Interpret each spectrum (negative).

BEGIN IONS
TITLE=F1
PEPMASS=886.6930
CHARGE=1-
61.9870 852
66.0443 86
78.9578 696
294.8062 107
301.8055 182
307.2641 182 C20H35O2-
335.2967 417
337.3109 683 C22H41O2-
363.3264 664 C24H43O2-
389.3530 101
604.7534 96
812.6538 999 C47H91NO7P- (C3H6O2 lost)
826.6974 128
END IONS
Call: Ion formula C50H97NO9P-; adduct and structure open. Likely class: Glycerophospholipids. (p = 0.97). Elutes at 460 s. Collision energy 40.

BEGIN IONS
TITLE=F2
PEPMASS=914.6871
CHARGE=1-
67.9056 107
78.9582 278 O3P-
148.0786 83
253.2183 198
255.2336 581 C16H31O2-
281.2484 840 C18H33O2-
301.7871 153
316.1761 101 C15H26NO6-
365.3422 314 C24H45O2-
391.3541 438
393.3735 105 C26H49O2-
500.9338 123
617.8258 95
617.9568 96
778.3287 93
854.6643 999 C49H93NO8P- (C2H4O2 lost)
END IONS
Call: phosphatidylcholine; PC 42:2; C50H96NO8P; [M+HCOO]-. Only the total of carbons and double bonds is known. Elutes at 468 s. Collision energy 40.

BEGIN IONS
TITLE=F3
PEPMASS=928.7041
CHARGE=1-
78.9580 248 O3P-
112.9847 204
253.2183 133
255.2332 808 C16H31O2-
281.2483 676 C18H33O2-
301.7723 169
301.8112 174
365.3433 340
391.3589 759 C26H47O2-
489.1172 89
550.3621 97
694.3411 89
854.6650 999 C49H93NO8P- (C3H6O2 lost)
871.4655 94
END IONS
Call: Level 3: PC 42:2 | C50H96NO8P | [M+CH3COO]-. Sum composition; the individual chains are not resolved. Elutes at 467 s. Collision energy 40.

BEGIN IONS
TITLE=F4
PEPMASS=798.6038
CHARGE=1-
78.9578 182
140.0106 76
196.0377 35
253.1860 31
253.2171 999 C16H29O2-
253.2480 23
281.2483 470 C18H33O2-
283.2638 77 C18H35O2-
301.7930 74
335.2950 211 C22H39O2-
337.3108 222 C22H41O2-
365.3424 315 C24H45O2-
443.2984 20
562.3859 39
798.6028 290 C45H85NO8P- precursor
END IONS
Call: PE 40:2, C45H86NO8P, [M-H]-; phosphatidylethanolamine by its class-specific fragments. Only the total of carbons and double bonds is known. Elutes at 449 s. Collision energy 40.

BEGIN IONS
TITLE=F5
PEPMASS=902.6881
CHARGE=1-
78.9581 440 O3P-
168.0428 76 C4H11NO4P-
227.2011 155 C14H27O2-
255.2326 999 C16H31O2-
255.2598 102
269.8906 68
301.7965 390
320.8771 64
337.3120 284
365.3433 723 C24H45O2-
471.8721 70
486.3092 66
497.5857 67
714.0710 72
793.3154 84
828.6522 699
END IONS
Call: PC 16:0_24:1, C48H94NO8P, [M+CH3COO]-; phosphatidylcholine by its class-specific fragments. Chain lengths come from the fragments; sn-positions and double-bond positions are open. Elutes at 468 s. Collision energy 40.

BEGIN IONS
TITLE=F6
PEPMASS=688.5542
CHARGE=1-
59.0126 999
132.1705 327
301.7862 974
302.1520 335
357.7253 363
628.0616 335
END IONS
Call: Unassigned. Elutes at 465 s. Collision energy 40.

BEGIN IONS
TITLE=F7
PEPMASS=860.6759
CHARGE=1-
78.9578 474
168.0427 71 C4H11NO4P-
255.2333 49 C16H31O2-
281.2486 171 C18H33O2-
295.7487 39
301.7706 46
301.8036 52
309.2802 254 C20H37O2-
311.2996 45
337.3113 999 C22H41O2-
499.1696 39
697.9156 37
786.6404 773
800.6708 62
814.6692 47 C47H93NO7P- (CH2O2 lost)
END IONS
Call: Ion formula C48H95NO9P-; adduct and structure open. Likely class: Glycerophospholipids. (p = 1.00). Elutes at 454 s. Collision energy 40.

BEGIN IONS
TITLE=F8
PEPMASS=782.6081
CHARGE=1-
61.9872 151
78.9579 164
134.1261 45
140.0113 67 C2H7NO4P-
301.7967 77
333.2799 999 C22H37O2-
448.3169 95
466.3276 73
651.2565 53
741.2477 52
782.6057 369 C45H85NO7P- precursor
END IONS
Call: Ion formula C45H85NO7P-; adduct and structure open. Likely class: Glycerophospholipids. (p = 1.00). Elutes at 450 s. Collision energy 40.

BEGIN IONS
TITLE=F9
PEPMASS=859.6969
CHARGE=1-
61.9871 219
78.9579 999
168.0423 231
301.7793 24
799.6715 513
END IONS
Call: Unknown. Elutes at 464 s. Collision energy 40.

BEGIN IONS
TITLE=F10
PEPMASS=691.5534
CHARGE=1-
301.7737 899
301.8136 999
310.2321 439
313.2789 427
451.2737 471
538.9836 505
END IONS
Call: No confident match or formula. Elutes at 465 s. Collision energy 40.

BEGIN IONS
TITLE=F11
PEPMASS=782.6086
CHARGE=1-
61.9870 160
78.9577 227
94.1175 28
136.9997 30
140.0111 53 C2H7NO4P-
167.1749 37
196.0369 57 C5H11NO5P-
281.2492 99 C18H33O2-
301.7950 141
305.2517 39
335.2956 85 C22H39O2-
337.3110 999 C22H41O2-
363.3268 533 C24H43O2-
397.1954 35
462.2985 73 C23H45NO6P-
782.6120 297 C45H85NO7P- precursor
END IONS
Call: Ion formula C45H85NO7P-; adduct and structure open. (p = 1.00). Elutes at 461 s. Collision energy 40.

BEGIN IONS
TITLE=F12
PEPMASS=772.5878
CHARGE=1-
78.9580 148 O3P-
235.9102 50
253.2172 999 C16H29O2-
253.2447 79
281.2481 52 C18H33O2-
301.7767 201
301.8180 100
309.2782 54
316.3682 44
339.3269 378 C22H43O2-
360.7660 47
404.3485 55
772.5921 228 C43H83NO8P- precursor
END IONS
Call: Likely formula C43H84NO8P ([M-H]-, ion C43H83NO8P-). Likely class: Glycerophospholipids. (p = 0.96). Elutes at 452 s. Collision energy 40.

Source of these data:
Source: Homo sapiens; Rickettsia parkeri
Instrument: Thermo Q Exactive HF hybrid Orbitrap
Material: A549 cells
Time: 4 days
Treatment: Rickettsia parkeri infection
Strain: A549
Project: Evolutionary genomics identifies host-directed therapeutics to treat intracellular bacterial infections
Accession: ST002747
